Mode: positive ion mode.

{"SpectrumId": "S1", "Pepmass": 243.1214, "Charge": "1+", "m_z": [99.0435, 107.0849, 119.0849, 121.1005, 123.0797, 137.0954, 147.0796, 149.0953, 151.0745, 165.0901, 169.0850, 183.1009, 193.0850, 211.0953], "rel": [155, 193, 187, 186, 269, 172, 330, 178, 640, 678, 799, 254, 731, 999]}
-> Ion C12H19O5+, likely [M+H]+ of C12H18O5; structure open. Observed at 4.7 min.
Peaks: 211.0953 = C11H15O4+ (CH4O lost); 193.0850 = C11H13O3+ (CH6O2 lost); 183.1009 = C10H15O3+ (C2H4O2 lost); 169.0850 = C9H13O3+ (C3H6O2 lost); 165.0901 = C10H13O2+ (C2H6O3 lost); 151.0745 = C9H11O2+ (C3H8O3 lost); 149.0953 = C10H13O+ (C2H6O4 lost); 147.0796 = C10H11O+ (C2H8O4 lost); 137.0954 = C9H13O+ (C3H6O4 lost); 123.0797 = C8H11O+ (C4H8O4 lost); 121.1005 = C9H13+ (C3H6O5 lost); 119.0849 = C9H11+ (C3H8O5 lost); 107.0849 = C8H11+ (C4H8O5 lost); 99.0435 = C5H7O2+ (C7H12O3 lost)

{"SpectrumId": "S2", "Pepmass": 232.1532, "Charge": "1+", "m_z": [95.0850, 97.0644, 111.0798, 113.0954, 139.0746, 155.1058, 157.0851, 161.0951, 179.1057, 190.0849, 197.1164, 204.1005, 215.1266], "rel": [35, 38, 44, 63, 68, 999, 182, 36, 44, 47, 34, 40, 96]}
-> Ion formula C11H22NO4+; adduct and structure open. Observed at 4.7 min.
Peaks: 215.1266 = C11H19O4+ (NH3 lost); 179.1057 = C11H15O2+ (2 H2O + NH3 lost); 157.0851 = C8H13O3+ (C3H9NO lost); 155.1058 = C9H15O2+ (C2H7NO2 lost); 139.0746 = C8H11O2+ (C3H11NO2 lost); 113.0954 = C7H13O+ (C4H9NO3 lost); 111.0798 = C7H11O+ (C4H11NO3 lost)

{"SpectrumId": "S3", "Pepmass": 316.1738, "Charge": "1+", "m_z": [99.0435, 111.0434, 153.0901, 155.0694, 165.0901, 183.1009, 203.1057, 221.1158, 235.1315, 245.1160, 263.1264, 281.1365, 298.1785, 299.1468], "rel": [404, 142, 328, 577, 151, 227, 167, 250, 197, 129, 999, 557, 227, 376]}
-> Ion C15H26NO6+, likely [M+NH4]+ of C15H22O6; structure open. Observed at 4.7 min.
Peaks: 299.1468 = C15H23O6+ (NH3 lost); 281.1365 = C15H21O5+ (H2O + NH3 lost); 263.1264 = C15H19O4+ (2 H2O + NH3 lost); 245.1160 = C15H17O3+ (H9NO3 lost); 235.1315 = C14H19O3+ (CH7NO3 lost); 221.1158 = C13H17O3+ (C2H9NO3 lost); 203.1057 = C13H15O2+ (C2H11NO4 lost); 183.1009 = C10H15O3+ (C5H11NO3 lost); 165.0901 = C10H13O2+ (C5H13NO4 lost); 155.0694 = C8H11O3+ (C7H15NO3 lost); 153.0901 = C9H13O2+ (C6H13NO4 lost); 111.0434 = C6H7O2+; 99.0435 = C5H7O2+

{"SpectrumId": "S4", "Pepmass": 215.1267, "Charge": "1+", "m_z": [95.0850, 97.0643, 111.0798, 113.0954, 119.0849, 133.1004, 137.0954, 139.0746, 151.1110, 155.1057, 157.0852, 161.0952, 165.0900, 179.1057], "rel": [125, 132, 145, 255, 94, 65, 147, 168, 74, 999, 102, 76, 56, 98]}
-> Ion formula C11H19O4+; adduct and structure open. Likely class: Keto acids and derivatives. Observed at 4.7 min.
Peaks: 179.1057 = C11H15O2+ (2 H2O lost); 165.0900 = C10H13O2+ (CH6O2 lost); 161.0952 = C11H13O+ (3 H2O lost); 157.0852 = C8H13O3+ (C3H6O lost); 155.1057 = C9H15O2+ (C2H4O2 lost); 151.1110 = C10H15O+ (CH2O2 + H2O lost); 139.0746 = C8H11O2+ (C3H8O2 lost); 137.0954 = C9H13O+ (C2H6O3 lost); 133.1004 = C10H13+ (CH6O4 lost); 119.0849 = C9H11+ (C2H8O4 lost); 113.0954 = C7H13O+ (C4H6O3 lost); 111.0798 = C7H11O+ (C4H8O3 lost); 97.0643 = C6H9O+ (C5H10O3 lost); 95.0850 = C7H11+ (C4H8O4 lost)

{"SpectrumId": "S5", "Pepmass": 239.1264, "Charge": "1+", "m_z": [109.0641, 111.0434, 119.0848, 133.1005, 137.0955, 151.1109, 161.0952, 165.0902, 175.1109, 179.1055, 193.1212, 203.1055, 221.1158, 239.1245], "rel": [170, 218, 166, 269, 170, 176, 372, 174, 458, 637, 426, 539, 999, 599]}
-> Unassigned. Observed at 4.7 min.

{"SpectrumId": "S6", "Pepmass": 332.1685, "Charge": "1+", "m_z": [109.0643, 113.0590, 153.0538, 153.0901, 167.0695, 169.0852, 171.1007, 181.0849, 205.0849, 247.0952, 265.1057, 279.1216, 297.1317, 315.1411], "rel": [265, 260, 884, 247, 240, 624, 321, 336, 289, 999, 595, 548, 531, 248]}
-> Ion C15H26NO7+, likely [M+NH4]+ of C15H22O7; structure open. Observed at 4.7 min.
Peaks: 297.1317 = C15H21O6+ (H2O + NH3 lost); 279.1216 = C15H19O5+ (2 H2O + NH3 lost); 265.1057 = C14H17O5+ (CH9NO2 lost); 247.0952 = C14H15O4+ (CH11NO3 lost); 205.0849 = C12H13O3+ (C3H13NO4 lost); 181.0849 = C10H13O3+ (C5H13NO4 lost); 171.1007 = C9H15O3+ (C6H11NO4 lost); 169.0852 = C9H13O3+ (C6H13NO4 lost); 167.0695 = C9H11O3+ (C6H15NO4 lost); 153.0901 = C9H13O2+ (C6H13NO5 lost); 153.0538 = C8H9O3+ (C7H17NO4 lost); 113.0590 = C6H9O2+; 109.0643 = C7H9O+

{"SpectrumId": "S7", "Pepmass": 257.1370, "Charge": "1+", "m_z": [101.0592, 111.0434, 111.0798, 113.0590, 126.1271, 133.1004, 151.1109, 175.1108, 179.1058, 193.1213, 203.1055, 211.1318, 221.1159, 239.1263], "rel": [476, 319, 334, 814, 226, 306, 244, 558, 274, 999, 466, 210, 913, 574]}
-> Ion formula C13H21O5+; adduct and structure open. Observed at 4.7 min.
Peaks: 239.1263 = C13H19O4+ (H2O lost); 221.1159 = C13H17O3+ (2 H2O lost); 211.1318 = C12H19O3+ (CH2O2 lost); 203.1055 = C13H15O2+ (3 H2O lost); 193.1213 = C12H17O2+ (CH2O2 + H2O lost); 179.1058 = C11H15O2+ (C2H6O3 lost); 175.1108 = C12H15O+ (CH6O4 lost); 151.1109 = C10H15O+ (C3H6O4 lost); 133.1004 = C10H13+ (C3H8O5 lost); 113.0590 = C6H9O2+ (C7H12O3 lost); 111.0798 = C7H11O+ (C6H10O4 lost); 111.0434 = C6H7O2+ (C7H14O3 lost); 101.0592 = C5H9O2+ (C8H12O3 lost)

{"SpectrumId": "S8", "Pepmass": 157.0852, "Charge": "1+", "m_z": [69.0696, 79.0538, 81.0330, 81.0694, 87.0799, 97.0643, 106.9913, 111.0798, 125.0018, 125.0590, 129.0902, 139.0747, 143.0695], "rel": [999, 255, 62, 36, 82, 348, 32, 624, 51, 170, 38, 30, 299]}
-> Ion formula C8H13O3+; adduct and structure open. Co-elutes with S2, which gives this ion as a fragment: possibly formed in the source. Observed at 4.7 min.
Peaks: 143.0695 = C7H11O3+ (CH2 lost); 125.0590 = C7H9O2+ (CH4O lost); 111.0798 = C7H11O+ (CH2O2 lost); 97.0643 = C6H9O+ (C2H4O2 lost); 87.0799 = C5H11O+ (C3H2O2 lost); 81.0330 = C5H5O+ (C3H8O2 lost); 79.0538 = C6H7+ (C2H6O3 lost); 69.0696 = C5H9+ (C3H4O3 lost)

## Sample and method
Source given for the study: environmental samples
Study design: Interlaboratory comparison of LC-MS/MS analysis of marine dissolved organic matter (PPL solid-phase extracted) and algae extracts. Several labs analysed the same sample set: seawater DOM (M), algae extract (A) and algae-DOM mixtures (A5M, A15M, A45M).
Extract: PPL solid-phase extraction
Method: laboratory 30
Material: algae extract 45% in marine DOM
Project: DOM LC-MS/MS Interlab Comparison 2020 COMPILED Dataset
